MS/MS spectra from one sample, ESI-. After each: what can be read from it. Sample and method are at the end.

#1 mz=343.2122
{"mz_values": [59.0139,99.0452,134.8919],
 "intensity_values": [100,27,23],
 "assignment": ["C2H3O2-","C5H7O2-",""]}
Call: The ion is C18H31O6-. Estimated probability 0.98. RT 9.6 min. Collision energy 30.

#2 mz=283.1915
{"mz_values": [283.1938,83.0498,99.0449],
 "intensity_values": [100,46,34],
 "assignment": ["C16H27O4- (precursor)","C5H7O-","C5H7O2-"]}
Call: The ion is C16H27O4-. Estimated probability 0.99. RT 9.6 min. Collision energy 30.

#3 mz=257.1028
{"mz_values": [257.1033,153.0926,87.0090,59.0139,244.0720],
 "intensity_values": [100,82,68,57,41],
 "assignment": ["C12H17O6- (precursor)","C9H13O2-","C3H3O3-","C2H3O2-",""]}
Call: The ion is C12H17O6-. Estimated probability 0.95. RT 9.6 min. Collision energy 30.

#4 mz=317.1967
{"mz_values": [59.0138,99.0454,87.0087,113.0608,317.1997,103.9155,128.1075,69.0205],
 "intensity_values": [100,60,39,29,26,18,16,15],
 "assignment": ["C2H3O2-","C5H7O2-","C3H3O3-","C6H9O2-","C16H29O6- (precursor)","","",""]}
Call: The ion is C16H29O6-. Estimated probability 0.98. RT 9.6 min. Collision energy 30.

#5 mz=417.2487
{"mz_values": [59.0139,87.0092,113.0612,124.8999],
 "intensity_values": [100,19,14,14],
 "assignment": ["C2H3O2-","C3H3O3-","C6H9O2-",""]}
Call: The ion is C21H37O8-. Estimated probability 0.95. RT 9.5 min. Collision energy 30.

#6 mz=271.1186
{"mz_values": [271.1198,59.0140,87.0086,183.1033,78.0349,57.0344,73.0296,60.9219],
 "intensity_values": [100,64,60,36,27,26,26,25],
 "assignment": ["C13H19O6- (precursor)","C2H3O2-","C3H3O3-","C10H15O3- (C3H4O3 lost)","","C3H5O-","C3H5O2-",""]}
Call: The ion is C13H19O6-. Estimated probability 0.98. RT 9.6 min. Collision energy 30.

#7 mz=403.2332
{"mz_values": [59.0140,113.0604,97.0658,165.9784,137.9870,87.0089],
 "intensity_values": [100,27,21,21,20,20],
 "assignment": ["C2H3O2-","C6H9O2-","C6H9O-","","","C3H3O3-"]}
Call: The ion is C20H35O8-. Estimated probability 0.98. RT 9.6 min. Collision energy 30.

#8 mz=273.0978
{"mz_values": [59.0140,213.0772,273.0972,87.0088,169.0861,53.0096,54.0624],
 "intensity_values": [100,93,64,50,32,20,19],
 "assignment": ["C2H3O2-","C10H13O5- (C2H4O2 lost)","C12H17O7- (precursor)","C3H3O3-","C9H13O3-","",""]}
Call: The ion is C12H17O7-. Estimated probability 0.99. RT 9.6 min. Collision energy 30.

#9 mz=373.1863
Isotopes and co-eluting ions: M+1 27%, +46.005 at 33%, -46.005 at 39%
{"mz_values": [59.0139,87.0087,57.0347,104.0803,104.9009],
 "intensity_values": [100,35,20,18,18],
 "assignment": ["C2H3O2-","C3H3O3-","C3H5O-","",""]}
Call: The ion is C18H29O8-. Estimated probability 0.91. RT 9.6 min. Collision energy 30.

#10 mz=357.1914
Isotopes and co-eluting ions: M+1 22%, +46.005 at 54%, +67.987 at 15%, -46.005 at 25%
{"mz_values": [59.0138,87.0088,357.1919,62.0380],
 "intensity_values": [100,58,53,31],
 "assignment": ["C2H3O2-","C3H3O3-","C18H29O7- (precursor)",""]}
Call: The ion is C18H29O7-. Estimated probability 0.96. RT 9.5 min. Collision energy 30.

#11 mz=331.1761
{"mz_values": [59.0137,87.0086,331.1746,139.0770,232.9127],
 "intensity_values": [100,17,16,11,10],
 "assignment": ["C2H3O2-","C3H3O3-","C16H27O7- (precursor)","C8H11O2-",""]}
Call: The ion is C16H27O7-. Estimated probability 0.96. RT 9.5 min. Collision energy 30.

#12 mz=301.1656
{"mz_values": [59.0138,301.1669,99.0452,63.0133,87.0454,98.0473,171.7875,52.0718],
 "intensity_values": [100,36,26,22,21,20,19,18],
 "assignment": ["C2H3O2-","C15H25O6- (precursor)","C5H7O2-","","C4H7O2-","","",""]}
Call: The ion is C15H25O6-. Estimated probability 0.98. RT 9.5 min. Collision energy 30.

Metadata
Instrument: Thermo Orbitrap ID-X Tribrid
Study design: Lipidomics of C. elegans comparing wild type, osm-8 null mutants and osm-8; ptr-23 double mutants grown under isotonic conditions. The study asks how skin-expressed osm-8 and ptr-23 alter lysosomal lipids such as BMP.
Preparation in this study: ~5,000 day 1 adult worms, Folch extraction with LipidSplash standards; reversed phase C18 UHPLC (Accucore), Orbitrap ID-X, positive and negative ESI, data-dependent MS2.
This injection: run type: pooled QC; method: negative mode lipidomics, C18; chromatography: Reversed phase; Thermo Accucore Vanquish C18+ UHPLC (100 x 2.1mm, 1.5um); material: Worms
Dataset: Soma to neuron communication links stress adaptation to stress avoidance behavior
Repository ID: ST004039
